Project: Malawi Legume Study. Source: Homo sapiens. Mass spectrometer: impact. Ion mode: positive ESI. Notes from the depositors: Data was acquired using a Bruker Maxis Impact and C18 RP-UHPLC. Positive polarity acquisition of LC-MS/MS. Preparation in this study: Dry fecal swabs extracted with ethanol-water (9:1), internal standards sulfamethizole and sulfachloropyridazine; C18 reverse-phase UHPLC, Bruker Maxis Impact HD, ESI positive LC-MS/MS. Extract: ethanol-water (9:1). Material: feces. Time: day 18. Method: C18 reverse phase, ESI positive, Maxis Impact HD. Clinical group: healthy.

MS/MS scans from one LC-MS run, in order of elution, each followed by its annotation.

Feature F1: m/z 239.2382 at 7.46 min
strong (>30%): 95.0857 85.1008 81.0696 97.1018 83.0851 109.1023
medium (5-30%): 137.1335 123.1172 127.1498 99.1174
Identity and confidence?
Ion formula C16H31O+; adduct and structure open. Likely class: Fatty Acyls.
Annotated peaks: 81.0696: C6H9+ | 83.0851: C6H11+ | 85.1008: C6H13+ | 95.0857: C7H11+ | 97.1018: C7H13+ | 99.1174: C7H15+ | 123.1172: C9H15+

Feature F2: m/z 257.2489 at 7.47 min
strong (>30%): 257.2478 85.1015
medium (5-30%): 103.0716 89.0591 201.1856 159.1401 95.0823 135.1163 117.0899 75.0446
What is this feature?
Ion formula C16H33O2+; adduct and structure open. Likely class: Fatty Acyls.
Annotated peaks: 75.0446: C3H7O2+ | 85.1015: C6H13+ | 117.0899: C6H13O2+ | 135.1163: C10H15+ | 201.1856: C12H25O2+ | 257.2478: precursor
Structure candidates for C16H32O2 [M+H]+, most likely first: Methyl pentadecanoate, CCCCCCCCCCCCCCC(=O)OC 0.24 | Ethyl myristate, CCCCCCCCCCCCCC(=O)OCC 0.11 | other 0.65

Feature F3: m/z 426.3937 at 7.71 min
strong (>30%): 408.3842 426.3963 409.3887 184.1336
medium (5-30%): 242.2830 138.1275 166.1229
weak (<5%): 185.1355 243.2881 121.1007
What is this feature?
Likely formula C26H51NO3 ([M+H]+, ion C26H52NO3+).
Annotated peaks: 121.1007: C9H13+ | 138.1275: C9H16N+ | 166.1229: C10H16NO+ | 184.1336: C10H18NO2+ | 242.2830: C16H36N+ | 408.3842: C26H50NO2+ | 426.3963: precursor
Structure candidates for C26H51NO3 [M+H]+, most likely first: CCCCCCCCCCCCCCCCNC(=O)CCCCCCCCC(=O)O (in silico) 0.18 | other 0.82

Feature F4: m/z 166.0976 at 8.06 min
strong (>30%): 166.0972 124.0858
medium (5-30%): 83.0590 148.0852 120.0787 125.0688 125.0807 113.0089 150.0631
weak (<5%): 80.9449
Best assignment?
Likely formula C8H11N3O ([M+H]+, ion C8H12N3O+). Likely class: Organonitrogen compounds.
Annotated peaks: 83.0590: C4H7N2+ | 124.0858: C6H10N3+ | 148.0852: C8H10N3+ | 166.0972: precursor
Structure candidates for C8H11N3O [M+H]+, most likely first: N-(4,6-dimethylpyrimidin-2-yl)acetamide, CC(=O)Nc1nc(C)cc(C)n1 0.05 | N-(2,5-dimethylpyrimidin-4-yl)acetamide, CC(=O)Nc1nc(C)ncc1C (in silico) 0.05 | other 0.90

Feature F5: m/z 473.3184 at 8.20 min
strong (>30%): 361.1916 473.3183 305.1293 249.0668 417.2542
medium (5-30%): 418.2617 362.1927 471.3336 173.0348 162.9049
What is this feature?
Likely formula C29H45O3P ([M+H]+, ion C29H46O3P+). Likely class: Benzene and substituted derivatives.
Annotated peaks: 173.0348: C7H10O3P+ | 249.0668: C13H14O3P+ | 305.1293: C17H22O3P+ | 361.1916: C21H30O3P+ | 417.2542: C25H38O3P+ | 473.3183: precursor
Structure candidates for C29H45O3P [M+H]+, most likely first: CC(C)(C)c1ccc(OP(C)(=O)Oc2ccc(C(C)(C)C)cc2C(C)(C)C)c(C(C)(C)C)c1 0.25 | bis(2,4-ditert-butylphenyl) methyl phosphite, COP(Oc1ccc(C(C)(C)C)cc1C(C)(C)C)Oc1ccc(C(C)(C)C)cc1C(C)(C)C 0.14 | Cc1cc(C(C)(C)C)c(OP(O)Oc2ccc(C(C)(C)C)cc2C(C)(C)C)c(C(C)(C)C)c1 0.11 | other 0.50

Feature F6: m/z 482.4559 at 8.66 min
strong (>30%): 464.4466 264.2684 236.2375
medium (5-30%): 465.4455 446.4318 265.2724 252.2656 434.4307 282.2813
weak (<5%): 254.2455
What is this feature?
[M+H]+ of Cer 30:1;O2, C30H59NO3 (rule-based lipid annotation).
Annotated peaks: 236.2375: C16H30N+ | 254.2455: C16H32NO+ | 264.2684: C18H34N+ | 446.4318: C30H56NO+ | 464.4466: C30H58NO2+

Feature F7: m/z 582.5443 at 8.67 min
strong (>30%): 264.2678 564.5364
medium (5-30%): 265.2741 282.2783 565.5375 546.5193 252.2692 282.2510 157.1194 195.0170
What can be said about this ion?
Likely formula C36H71NO4 ([M+H]+, ion C36H72NO4+). Likely class: Sphingolipids.
Annotated peaks: 252.2692: C17H34N+ | 264.2678: C18H34N+ | 282.2783: C18H36NO+ | 546.5193: C36H68NO2+ | 564.5364: C36H70NO3+

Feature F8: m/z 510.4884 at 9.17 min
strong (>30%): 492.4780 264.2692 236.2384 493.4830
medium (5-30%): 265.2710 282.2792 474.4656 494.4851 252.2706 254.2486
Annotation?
Cer 32:1;O2, C32H63NO3, [M+H]+; ceramide by its class-specific fragments.
Annotated peaks: 236.2384: C16H30N+ | 254.2486: C16H32NO+ | 264.2692: C18H34N+ | 282.2792: C18H36NO+ | 474.4656: C32H60NO+ | 492.4780: C32H62NO2+

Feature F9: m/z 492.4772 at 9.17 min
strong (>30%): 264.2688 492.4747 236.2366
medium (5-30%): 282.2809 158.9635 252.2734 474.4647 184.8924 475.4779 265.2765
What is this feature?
Ion formula C32H62NO2+; adduct and structure open. Likely class: Sphingolipids.
Annotated peaks: 236.2366: C16H30N+ | 264.2688: C18H34N+ | 474.4647: C32H60NO+ | 492.4747: precursor

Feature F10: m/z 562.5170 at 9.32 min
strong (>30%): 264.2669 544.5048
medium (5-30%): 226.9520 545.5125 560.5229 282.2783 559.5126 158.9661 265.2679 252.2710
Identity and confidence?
[M+H]+ of Cer 18:1;O2/18:2, C36H67NO3 (rule-based lipid annotation). Double-bond positions are not determined.
Annotated peaks: 264.2669: C18H34N+ | 282.2783: C18H36NO+ | 544.5048: C36H66NO2+

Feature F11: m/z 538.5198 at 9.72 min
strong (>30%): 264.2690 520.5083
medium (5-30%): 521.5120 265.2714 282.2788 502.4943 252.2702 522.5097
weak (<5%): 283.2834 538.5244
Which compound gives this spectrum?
[M+H]+ of Cer 18:1;O2/16:0, C34H67NO3 (rule-based lipid annotation).
Annotated peaks: 264.2690: C18H34N+ | 282.2788: C18H36NO+ | 502.4943: C34H64NO+ | 520.5083: C34H66NO2+

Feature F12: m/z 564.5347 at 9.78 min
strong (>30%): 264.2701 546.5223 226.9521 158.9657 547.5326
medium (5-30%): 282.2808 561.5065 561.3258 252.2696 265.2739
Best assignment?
Fragments are those of a ceramide. Mass fits Cer 18:1;O2/18:1, C36H69NO3, as [M+H]+.
Annotated peaks: 252.2696: C17H34N+ | 546.5223: C36H68NO2+

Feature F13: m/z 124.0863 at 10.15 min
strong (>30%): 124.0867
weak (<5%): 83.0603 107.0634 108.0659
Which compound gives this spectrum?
Ion formula C6H10N3+; adduct and structure open.
Annotated peaks: 83.0603: C4H7N2+ | 124.0867: precursor
